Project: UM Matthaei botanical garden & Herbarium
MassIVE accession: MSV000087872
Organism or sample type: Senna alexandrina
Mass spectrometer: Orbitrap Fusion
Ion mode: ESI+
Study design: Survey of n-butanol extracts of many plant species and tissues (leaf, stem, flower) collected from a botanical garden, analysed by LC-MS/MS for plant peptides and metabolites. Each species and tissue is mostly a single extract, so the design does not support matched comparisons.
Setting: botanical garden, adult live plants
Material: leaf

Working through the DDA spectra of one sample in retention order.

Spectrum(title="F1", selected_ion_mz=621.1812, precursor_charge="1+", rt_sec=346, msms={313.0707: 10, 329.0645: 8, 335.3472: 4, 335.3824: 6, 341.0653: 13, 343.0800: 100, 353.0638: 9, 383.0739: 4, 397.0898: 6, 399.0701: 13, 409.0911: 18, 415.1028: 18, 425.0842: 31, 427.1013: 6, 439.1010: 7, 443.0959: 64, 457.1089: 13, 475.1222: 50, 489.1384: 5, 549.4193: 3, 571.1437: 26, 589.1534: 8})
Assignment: Likely formula C29H32O15 ([M+H]+, ion C29H33O15+). (p = 0.94).
Peak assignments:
589.1534 C28H29O14+ loss of CH4O
571.1437 C28H27O13+ loss of CH6O2
489.1384 C24H25O11+ loss of C5H8O4
475.1222 C23H23O11+ loss of C6H10O4
443.0959 C22H19O10+ loss of C7H14O5
439.1010 C23H19O9+ loss of C6H14O6
427.1013 C22H19O9+ loss of C7H14O6
415.1028 C21H19O9+
409.0911 C22H17O8+
399.0701 C20H15O9+
343.0800 C18H15O7+
341.0653 C18H13O7+
329.0645 C17H13O7+

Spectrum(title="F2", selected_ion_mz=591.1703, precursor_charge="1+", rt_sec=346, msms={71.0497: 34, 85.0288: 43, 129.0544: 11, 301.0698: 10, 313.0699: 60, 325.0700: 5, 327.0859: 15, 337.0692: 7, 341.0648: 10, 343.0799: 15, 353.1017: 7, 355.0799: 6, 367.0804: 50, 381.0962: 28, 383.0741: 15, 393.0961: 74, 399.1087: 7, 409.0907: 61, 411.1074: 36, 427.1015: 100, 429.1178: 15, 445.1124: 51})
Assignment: Likely formula C28H30O14 ([M+H]+, ion C28H31O14+). (p = 0.85).
Peak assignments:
445.1124 C22H21O10+ loss of C6H10O4
429.1178 C22H21O9+ loss of C6H10O5
427.1015 C22H19O9+ loss of C6H12O5
411.1074 C22H19O8+ loss of C6H12O6
409.0907 C22H17O8+ loss of C6H14O6
399.1087 C21H19O8+ loss of C7H12O6
393.0961 C22H17O7+ loss of C6H14O7
381.0962 C21H17O7+
367.0804 C20H15O7+
355.0799 C19H15O7+
353.1017 C20H17O6+
343.0799 C18H15O7+
341.0648 C18H13O7+
327.0859 C18H15O6+
325.0700 C18H13O6+
301.0698 C16H13O6+
129.0544 C6H9O3+
85.0288 C4H5O2+
71.0497 C4H7O+

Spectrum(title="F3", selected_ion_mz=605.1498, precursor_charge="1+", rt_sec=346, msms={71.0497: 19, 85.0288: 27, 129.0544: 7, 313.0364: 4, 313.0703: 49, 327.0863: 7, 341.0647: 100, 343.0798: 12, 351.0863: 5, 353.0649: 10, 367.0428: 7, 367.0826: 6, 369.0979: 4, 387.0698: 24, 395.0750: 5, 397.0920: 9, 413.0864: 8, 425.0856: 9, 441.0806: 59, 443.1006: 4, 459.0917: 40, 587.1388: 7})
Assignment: Likely formula C28H28O15 ([M+H]+, ion C28H29O15+). Class: Flavonoids. (p = 0.86).
Peak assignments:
587.1388 C28H27O14+ loss of H2O
459.0917 C22H19O11+ loss of C6H10O4
441.0806 C22H17O10+ loss of C6H12O5
425.0856 C22H17O9+ loss of C6H12O6
413.0864 C21H17O9+ loss of C7H12O6
397.0920 C21H17O8+
395.0750 C21H15O8+
387.0698 C19H15O9+
367.0826 C20H15O7+
353.0649 C19H13O7+
351.0863 C20H15O6+
343.0798 C18H15O7+
341.0647 C18H13O7+
327.0863 C18H15O6+
129.0544 C6H9O3+
85.0288 C4H5O2+
71.0497 C4H7O+

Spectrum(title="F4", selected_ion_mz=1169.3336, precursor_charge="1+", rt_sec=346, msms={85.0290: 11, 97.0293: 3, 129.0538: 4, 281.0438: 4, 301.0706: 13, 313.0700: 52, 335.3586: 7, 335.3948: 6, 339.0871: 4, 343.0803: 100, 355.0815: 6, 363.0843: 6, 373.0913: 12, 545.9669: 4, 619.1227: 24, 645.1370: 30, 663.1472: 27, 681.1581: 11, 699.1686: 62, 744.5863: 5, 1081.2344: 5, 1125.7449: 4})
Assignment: Not annotated.

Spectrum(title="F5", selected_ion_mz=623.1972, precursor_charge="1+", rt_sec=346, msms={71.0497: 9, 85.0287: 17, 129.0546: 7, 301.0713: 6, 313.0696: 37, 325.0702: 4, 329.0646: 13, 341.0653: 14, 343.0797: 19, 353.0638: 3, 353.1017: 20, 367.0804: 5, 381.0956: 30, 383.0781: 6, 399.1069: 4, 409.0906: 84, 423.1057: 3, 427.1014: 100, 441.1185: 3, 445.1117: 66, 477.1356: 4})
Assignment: Likely formula C29H34O15 ([M+H]+, ion C29H35O15+). Class: Flavonoids. (p = 0.95).
Peak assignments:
445.1117 C22H21O10+ loss of C7H14O5
427.1014 C22H19O9+ loss of C7H16O6
383.0781 C20H15O8+
381.0956 C21H17O7+
367.0804 C20H15O7+
353.1017 C20H17O6+
341.0653 C18H13O7+
329.0646 C17H13O7+
301.0713 C16H13O6+
129.0546 C6H9O3+
85.0287 C4H5O2+
71.0497 C4H7O+

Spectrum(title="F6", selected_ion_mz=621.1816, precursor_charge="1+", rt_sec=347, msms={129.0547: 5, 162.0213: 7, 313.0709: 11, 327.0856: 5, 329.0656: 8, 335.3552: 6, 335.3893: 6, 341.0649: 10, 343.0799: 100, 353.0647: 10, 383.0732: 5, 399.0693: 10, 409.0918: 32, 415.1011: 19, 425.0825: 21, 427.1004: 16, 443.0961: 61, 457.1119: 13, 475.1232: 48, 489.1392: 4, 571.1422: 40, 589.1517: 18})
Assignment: Likely formula C29H32O15 ([M+H]+, ion C29H33O15+). Class: Flavonoids. (p = 0.94).
Peak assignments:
489.1392 C24H25O11+ loss of C5H8O4
475.1232 C23H23O11+ loss of C6H10O4
457.1119 C23H21O10+ loss of C6H12O5
443.0961 C22H19O10+ loss of C7H14O5
415.1011 C21H19O9+
409.0918 C22H17O8+
353.0647 C19H13O7+
343.0799 C18H15O7+
341.0649 C18H13O7+
329.0656 C17H13O7+
327.0856 C18H15O6+
129.0547 C6H9O3+

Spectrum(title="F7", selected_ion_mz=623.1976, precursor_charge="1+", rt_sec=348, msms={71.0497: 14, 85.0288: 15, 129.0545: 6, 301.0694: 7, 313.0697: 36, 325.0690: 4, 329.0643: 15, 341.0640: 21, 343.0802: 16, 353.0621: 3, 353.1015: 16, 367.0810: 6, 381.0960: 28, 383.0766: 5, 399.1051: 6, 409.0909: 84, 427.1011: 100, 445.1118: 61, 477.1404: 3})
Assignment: Likely formula C29H34O15 ([M+H]+, ion C29H35O15+). Class: Flavonoids. (p = 0.95).
Peak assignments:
445.1118 C22H21O10+ loss of C7H14O5
427.1011 C22H19O9+ loss of C7H16O6
383.0766 C20H15O8+
381.0960 C21H17O7+
367.0810 C20H15O7+
353.1015 C20H17O6+
343.0802 C18H15O7+
329.0643 C17H13O7+
301.0694 C16H13O6+
129.0545 C6H9O3+
85.0288 C4H5O2+
71.0497 C4H7O+

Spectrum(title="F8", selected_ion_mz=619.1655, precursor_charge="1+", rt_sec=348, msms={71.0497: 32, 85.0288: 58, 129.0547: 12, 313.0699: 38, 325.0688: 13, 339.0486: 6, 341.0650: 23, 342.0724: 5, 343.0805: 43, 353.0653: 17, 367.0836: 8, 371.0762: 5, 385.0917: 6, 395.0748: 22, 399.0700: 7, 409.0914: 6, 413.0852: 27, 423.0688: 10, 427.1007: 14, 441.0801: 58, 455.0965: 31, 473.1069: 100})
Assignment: Likely formula C29H30O15 ([M+H]+, ion C29H31O15+). Class: Naphthacenes. (p = 0.97).
Peak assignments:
473.1069 C23H21O11+ loss of C6H10O4
455.0965 C23H19O10+ loss of C6H12O5
441.0801 C22H17O10+ loss of C7H14O5
427.1007 C22H19O9+ loss of C7H12O6
413.0852 C21H17O9+
409.0914 C22H17O8+
399.0700 C20H15O9+
395.0748 C21H15O8+
385.0917 C20H17O8+
371.0762 C19H15O8+
353.0653 C19H13O7+
343.0805 C18H15O7+
341.0650 C18H13O7+
339.0486 C18H11O7+
129.0547 C6H9O3+
85.0288 C4H5O2+
71.0497 C4H7O+

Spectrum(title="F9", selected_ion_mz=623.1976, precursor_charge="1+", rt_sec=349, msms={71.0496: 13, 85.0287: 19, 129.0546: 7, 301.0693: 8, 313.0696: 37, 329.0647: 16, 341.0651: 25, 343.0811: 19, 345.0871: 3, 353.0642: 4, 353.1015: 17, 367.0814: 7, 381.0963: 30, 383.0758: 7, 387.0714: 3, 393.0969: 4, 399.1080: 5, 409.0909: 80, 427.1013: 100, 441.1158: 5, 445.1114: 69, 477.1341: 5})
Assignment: Likely formula C29H34O15 ([M+H]+, ion C29H35O15+). Class: Flavonoids. (p = 0.95).
Peak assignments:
445.1114 C22H21O10+ loss of C7H14O5
427.1013 C22H19O9+ loss of C7H16O6
399.1080 C21H19O8+
383.0758 C20H15O8+
381.0963 C21H17O7+
367.0814 C20H15O7+
353.1015 C20H17O6+
353.0642 C19H13O7+
343.0811 C18H15O7+
341.0651 C18H13O7+
329.0647 C17H13O7+
129.0546 C6H9O3+
85.0287 C4H5O2+
71.0496 C4H7O+

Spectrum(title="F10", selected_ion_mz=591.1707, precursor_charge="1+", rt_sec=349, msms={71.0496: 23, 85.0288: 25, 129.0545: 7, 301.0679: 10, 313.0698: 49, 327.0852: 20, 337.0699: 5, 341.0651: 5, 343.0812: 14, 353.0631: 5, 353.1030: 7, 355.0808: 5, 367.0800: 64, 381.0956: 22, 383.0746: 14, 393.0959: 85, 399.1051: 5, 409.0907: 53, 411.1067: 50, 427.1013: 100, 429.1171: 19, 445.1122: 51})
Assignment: Likely formula C28H30O14 ([M+H]+, ion C28H31O14+). Class: Flavonoids. (p = 0.85).
Peak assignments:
445.1122 C22H21O10+ loss of C6H10O4
429.1171 C22H21O9+ loss of C6H10O5
427.1013 C22H19O9+ loss of C6H12O5
411.1067 C22H19O8+ loss of C6H12O6
409.0907 C22H17O8+ loss of C6H14O6
393.0959 C22H17O7+ loss of C6H14O7
383.0746 C20H15O8+
381.0956 C21H17O7+
367.0800 C20H15O7+
355.0808 C19H15O7+
353.1030 C20H17O6+
343.0812 C18H15O7+
341.0651 C18H13O7+
337.0699 C19H13O6+
327.0852 C18H15O6+
129.0545 C6H9O3+
85.0288 C4H5O2+
71.0496 C4H7O+

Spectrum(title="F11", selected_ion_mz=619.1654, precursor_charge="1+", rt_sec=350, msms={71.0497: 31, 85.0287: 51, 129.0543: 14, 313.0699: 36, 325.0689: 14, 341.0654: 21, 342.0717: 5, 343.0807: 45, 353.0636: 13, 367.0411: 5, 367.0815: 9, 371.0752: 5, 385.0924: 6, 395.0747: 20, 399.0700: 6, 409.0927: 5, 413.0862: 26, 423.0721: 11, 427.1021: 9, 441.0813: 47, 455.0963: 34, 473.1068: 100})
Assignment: Likely formula C29H30O15 ([M+H]+, ion C29H31O15+). Class: Naphthacenes. (p = 0.97).
Peak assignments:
473.1068 C23H21O11+ loss of C6H10O4
455.0963 C23H19O10+ loss of C6H12O5
441.0813 C22H17O10+ loss of C7H14O5
427.1021 C22H19O9+ loss of C7H12O6
423.0721 C22H15O9+ loss of C7H16O6
413.0862 C21H17O9+
409.0927 C22H17O8+
399.0700 C20H15O9+
395.0747 C21H15O8+
385.0924 C20H17O8+
371.0752 C19H15O8+
367.0815 C20H15O7+
343.0807 C18H15O7+
341.0654 C18H13O7+
129.0543 C6H9O3+
85.0287 C4H5O2+
71.0497 C4H7O+

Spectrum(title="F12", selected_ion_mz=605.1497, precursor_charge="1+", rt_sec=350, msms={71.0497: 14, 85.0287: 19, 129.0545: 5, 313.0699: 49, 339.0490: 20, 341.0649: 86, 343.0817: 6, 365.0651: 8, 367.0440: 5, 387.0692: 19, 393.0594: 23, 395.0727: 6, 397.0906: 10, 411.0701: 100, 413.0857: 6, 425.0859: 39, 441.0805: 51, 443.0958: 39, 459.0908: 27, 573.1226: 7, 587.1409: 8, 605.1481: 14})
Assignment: Likely formula C28H28O15 ([M+H]+, ion C28H29O15+). Class: Flavonoids. (p = 0.81).
Peak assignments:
605.1481 C28H29O15+ precursor
587.1409 C28H27O14+ loss of H2O
573.1226 C27H25O14+ loss of CH4O
459.0908 C22H19O11+ loss of C6H10O4
443.0958 C22H19O10+ loss of C6H10O5
441.0805 C22H17O10+ loss of C6H12O5
425.0859 C22H17O9+ loss of C6H12O6
413.0857 C21H17O9+ loss of C7H12O6
411.0701 C21H15O9+ loss of C7H14O6
397.0906 C21H17O8+
393.0594 C21H13O8+
367.0440 C19H11O8+
365.0651 C20H13O7+
343.0817 C18H15O7+
341.0649 C18H13O7+
339.0490 C18H11O7+
129.0545 C6H9O3+
85.0287 C4H5O2+
71.0497 C4H7O+

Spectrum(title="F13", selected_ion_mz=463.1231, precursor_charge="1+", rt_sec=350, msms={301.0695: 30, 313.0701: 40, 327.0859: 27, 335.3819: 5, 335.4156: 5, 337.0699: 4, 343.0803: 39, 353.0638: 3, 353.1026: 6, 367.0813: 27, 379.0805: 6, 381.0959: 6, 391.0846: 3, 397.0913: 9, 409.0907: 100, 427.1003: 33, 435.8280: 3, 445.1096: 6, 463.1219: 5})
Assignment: The ion is C22H23O11+. Class: Flavonoids. (p = 1.00).
Peak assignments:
463.1219 C22H23O11+ precursor
409.0907 C22H17O8+ loss of 3 H2O
397.0913 C21H17O8+ loss of CH6O3
381.0959 C21H17O7+ loss of CH6O4
379.0805 C21H15O7+ loss of CH8O4
367.0813 C20H15O7+ loss of C2H8O4
353.1026 C20H17O6+ loss of C2H6O5
343.0803 C18H15O7+ loss of C4H8O4
327.0859 C18H15O6+ loss of C4H8O5
301.0695 C16H13O6+ loss of C6H10O5

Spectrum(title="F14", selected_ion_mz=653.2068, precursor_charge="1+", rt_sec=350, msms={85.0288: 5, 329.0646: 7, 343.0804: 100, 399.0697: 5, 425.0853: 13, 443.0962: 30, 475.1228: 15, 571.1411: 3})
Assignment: Likely formula C30H36O16 ([M+H]+, ion C30H37O16+). (p = 0.96).
Peak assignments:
475.1228 C23H23O11+ loss of C7H14O5
443.0962 C22H19O10+
399.0697 C20H15O9+
343.0804 C18H15O7+
329.0646 C17H13O7+
85.0288 C4H5O2+

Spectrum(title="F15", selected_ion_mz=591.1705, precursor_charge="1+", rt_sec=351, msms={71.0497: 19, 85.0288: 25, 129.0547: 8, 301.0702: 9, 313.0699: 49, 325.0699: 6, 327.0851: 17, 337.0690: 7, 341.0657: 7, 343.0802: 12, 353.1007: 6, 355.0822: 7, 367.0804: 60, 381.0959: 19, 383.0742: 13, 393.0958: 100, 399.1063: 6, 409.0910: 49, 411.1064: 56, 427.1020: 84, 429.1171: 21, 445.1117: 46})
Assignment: Likely formula C28H30O14 ([M+H]+, ion C28H31O14+). Class: Flavonoids. (p = 0.85).
Peak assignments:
445.1117 C22H21O10+ loss of C6H10O4
429.1171 C22H21O9+ loss of C6H10O5
427.1020 C22H19O9+ loss of C6H12O5
411.1064 C22H19O8+ loss of C6H12O6
409.0910 C22H17O8+ loss of C6H14O6
399.1063 C21H19O8+ loss of C7H12O6
393.0958 C22H17O7+ loss of C6H14O7
381.0959 C21H17O7+
367.0804 C20H15O7+
355.0822 C19H15O7+
353.1007 C20H17O6+
343.0802 C18H15O7+
341.0657 C18H13O7+
327.0851 C18H15O6+
325.0699 C18H13O6+
301.0702 C16H13O6+
129.0547 C6H9O3+
85.0288 C4H5O2+
71.0497 C4H7O+

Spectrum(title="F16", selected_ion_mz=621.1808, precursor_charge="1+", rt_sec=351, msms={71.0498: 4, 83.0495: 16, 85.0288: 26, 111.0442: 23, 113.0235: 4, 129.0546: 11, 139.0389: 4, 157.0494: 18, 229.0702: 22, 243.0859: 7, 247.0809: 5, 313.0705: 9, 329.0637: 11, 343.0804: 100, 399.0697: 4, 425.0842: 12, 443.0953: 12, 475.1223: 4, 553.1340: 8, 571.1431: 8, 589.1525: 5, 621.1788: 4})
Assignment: Likely formula C29H32O15 ([M+H]+, ion C29H33O15+). (p = 0.92).
Peak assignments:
621.1788 C29H33O15+ precursor
571.1431 C28H27O13+ loss of CH6O2
553.1340 C28H25O12+ loss of CH8O3
399.0697 C20H15O9+
343.0804 C18H15O7+
247.0809 C10H15O7+
243.0859 C11H15O6+
229.0702 C10H13O6+
157.0494 C7H9O4+
129.0546 C6H9O3+
111.0442 C6H7O2+
85.0288 C4H5O2+
83.0495 C5H7O+

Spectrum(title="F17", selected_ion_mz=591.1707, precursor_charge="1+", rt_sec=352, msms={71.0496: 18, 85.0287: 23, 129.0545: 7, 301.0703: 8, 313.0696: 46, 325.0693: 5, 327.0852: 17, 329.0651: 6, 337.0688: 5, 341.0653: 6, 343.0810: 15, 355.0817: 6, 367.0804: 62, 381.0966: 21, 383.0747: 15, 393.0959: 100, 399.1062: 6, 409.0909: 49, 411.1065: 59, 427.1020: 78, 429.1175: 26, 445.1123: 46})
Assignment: Likely formula C28H30O14 ([M+H]+, ion C28H31O14+). (p = 0.85).
Peak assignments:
445.1123 C22H21O10+ loss of C6H10O4
429.1175 C22H21O9+ loss of C6H10O5
427.1020 C22H19O9+ loss of C6H12O5
411.1065 C22H19O8+ loss of C6H12O6
409.0909 C22H17O8+ loss of C6H14O6
399.1062 C21H19O8+ loss of C7H12O6
393.0959 C22H17O7+ loss of C6H14O7
383.0747 C20H15O8+
381.0966 C21H17O7+
367.0804 C20H15O7+
355.0817 C19H15O7+
343.0810 C18H15O7+
341.0653 C18H13O7+
329.0651 C17H13O7+
327.0852 C18H15O6+
325.0693 C18H13O6+
301.0703 C16H13O6+
129.0545 C6H9O3+
85.0287 C4H5O2+
71.0496 C4H7O+

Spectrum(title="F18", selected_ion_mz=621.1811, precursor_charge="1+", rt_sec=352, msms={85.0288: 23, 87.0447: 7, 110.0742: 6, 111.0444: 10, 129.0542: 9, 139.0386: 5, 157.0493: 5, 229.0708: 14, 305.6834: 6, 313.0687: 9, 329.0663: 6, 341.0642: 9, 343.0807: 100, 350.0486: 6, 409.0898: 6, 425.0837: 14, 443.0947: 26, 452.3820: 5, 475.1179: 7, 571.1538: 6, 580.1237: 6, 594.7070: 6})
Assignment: Likely formula C29H32O15 ([M+H]+, ion C29H33O15+). (p = 0.94).
Peak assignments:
343.0807 C18H15O7+
341.0642 C18H13O7+
329.0663 C17H13O7+
229.0708 C10H13O6+
157.0493 C7H9O4+
139.0386 C7H7O3+
129.0542 C6H9O3+
111.0444 C6H7O2+
87.0447 C4H7O2+
85.0288 C4H5O2+

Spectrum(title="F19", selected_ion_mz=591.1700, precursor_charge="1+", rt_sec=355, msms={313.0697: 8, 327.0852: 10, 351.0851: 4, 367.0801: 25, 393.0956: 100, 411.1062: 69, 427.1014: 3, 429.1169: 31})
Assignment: The ion is C28H31O14+. Class: Flavonoids. (p = 1.00).
Peak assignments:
429.1169 C22H21O9+ loss of C6H10O5
411.1062 C22H19O8+ loss of C6H12O6
393.0956 C22H17O7+ loss of C6H14O7
367.0801 C20H15O7+
327.0852 C18H15O6+

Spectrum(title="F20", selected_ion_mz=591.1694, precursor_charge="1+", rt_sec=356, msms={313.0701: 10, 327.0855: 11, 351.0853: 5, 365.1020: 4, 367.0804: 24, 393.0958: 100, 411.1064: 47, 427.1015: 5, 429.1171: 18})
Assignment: The ion is C28H31O14+. Class: Flavonoids. (p = 1.00).
Peak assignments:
429.1171 C22H21O9+ loss of C6H10O5
427.1015 C22H19O9+ loss of C6H12O5
411.1064 C22H19O8+ loss of C6H12O6
393.0958 C22H17O7+ loss of C6H14O7
367.0804 C20H15O7+
351.0853 C20H15O6+
327.0855 C18H15O6+

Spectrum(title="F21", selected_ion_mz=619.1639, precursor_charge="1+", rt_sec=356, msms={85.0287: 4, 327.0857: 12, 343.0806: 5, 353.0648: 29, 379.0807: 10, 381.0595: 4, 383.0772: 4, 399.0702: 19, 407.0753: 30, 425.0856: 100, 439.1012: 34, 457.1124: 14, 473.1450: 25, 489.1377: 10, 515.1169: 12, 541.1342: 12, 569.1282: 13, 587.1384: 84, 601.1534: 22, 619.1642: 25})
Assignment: The ion is C29H31O15+. (p = 0.94).
Peak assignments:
619.1642 C29H31O15+ precursor
601.1534 C29H29O14+ loss of H2O
587.1384 C28H27O14+ loss of CH4O
569.1282 C28H25O13+ loss of CH6O2
541.1342 C27H25O12+ loss of C2H6O3
515.1169 C25H23O12+ loss of C4H8O3
489.1377 C24H25O11+ loss of C5H6O4
473.1450 C24H25O10+ loss of C5H6O5
457.1124 C23H21O10+ loss of C6H10O5
439.1012 C23H19O9+ loss of C6H12O6
425.0856 C22H17O9+ loss of C7H14O6
407.0753 C22H15O8+
399.0702 C20H15O9+
379.0807 C21H15O7+
353.0648 C19H13O7+
343.0806 C18H15O7+
327.0857 C18H15O6+

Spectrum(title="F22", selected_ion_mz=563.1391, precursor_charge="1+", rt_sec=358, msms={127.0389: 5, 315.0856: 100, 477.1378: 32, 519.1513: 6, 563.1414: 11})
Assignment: Likely formula C26H26O14 ([M+H]+, ion C26H27O14+). (p = 0.95).
Peak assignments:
563.1414 C26H27O14+ precursor
519.1513 C25H27O12+ loss of CO2
477.1378 C23H25O11+ loss of C3H2O3
315.0856 C17H15O6+
127.0389 C6H7O3+

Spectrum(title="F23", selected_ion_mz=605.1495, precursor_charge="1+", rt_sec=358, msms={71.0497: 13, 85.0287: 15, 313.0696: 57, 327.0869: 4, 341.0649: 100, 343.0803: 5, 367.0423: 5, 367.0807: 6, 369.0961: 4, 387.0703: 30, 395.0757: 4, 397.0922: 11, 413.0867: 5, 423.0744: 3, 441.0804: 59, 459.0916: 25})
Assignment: Likely formula C28H28O15 ([M+H]+, ion C28H29O15+). Class: Flavonoids. (p = 0.86).
Peak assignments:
459.0916 C22H19O11+ loss of C6H10O4
441.0804 C22H17O10+ loss of C6H12O5
413.0867 C21H17O9+ loss of C7H12O6
397.0922 C21H17O8+
387.0703 C19H15O9+
369.0961 C20H17O7+
367.0807 C20H15O7+
343.0803 C18H15O7+
341.0649 C18H13O7+
85.0287 C4H5O2+
71.0497 C4H7O+

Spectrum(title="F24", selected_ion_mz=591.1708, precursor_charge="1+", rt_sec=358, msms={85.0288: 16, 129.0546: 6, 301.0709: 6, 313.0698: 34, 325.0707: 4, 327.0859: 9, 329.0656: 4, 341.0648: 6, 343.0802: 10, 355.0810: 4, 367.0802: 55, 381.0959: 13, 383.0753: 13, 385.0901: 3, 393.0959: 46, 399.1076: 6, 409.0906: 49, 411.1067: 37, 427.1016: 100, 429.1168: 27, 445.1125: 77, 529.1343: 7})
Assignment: Likely formula C28H30O14 ([M+H]+, ion C28H31O14+). Class: Flavonoids. (p = 0.85).
Peak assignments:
529.1343 C26H25O12+ loss of C2H6O2
445.1125 C22H21O10+ loss of C6H10O4
429.1168 C22H21O9+ loss of C6H10O5
427.1016 C22H19O9+ loss of C6H12O5
411.1067 C22H19O8+ loss of C6H12O6
409.0906 C22H17O8+ loss of C6H14O6
399.1076 C21H19O8+ loss of C7H12O6
393.0959 C22H17O7+ loss of C6H14O7
383.0753 C20H15O8+
381.0959 C21H17O7+
367.0802 C20H15O7+
343.0802 C18H15O7+
341.0648 C18H13O7+
327.0859 C18H15O6+
325.0707 C18H13O6+
301.0709 C16H13O6+
129.0546 C6H9O3+
85.0288 C4H5O2+

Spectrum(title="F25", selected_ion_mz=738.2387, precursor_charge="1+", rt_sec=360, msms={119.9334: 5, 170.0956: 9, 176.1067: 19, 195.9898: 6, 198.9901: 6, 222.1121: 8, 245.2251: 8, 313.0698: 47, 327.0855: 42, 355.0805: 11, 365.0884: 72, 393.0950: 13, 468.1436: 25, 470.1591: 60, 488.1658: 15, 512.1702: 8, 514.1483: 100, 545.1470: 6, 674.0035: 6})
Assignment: Not annotated.
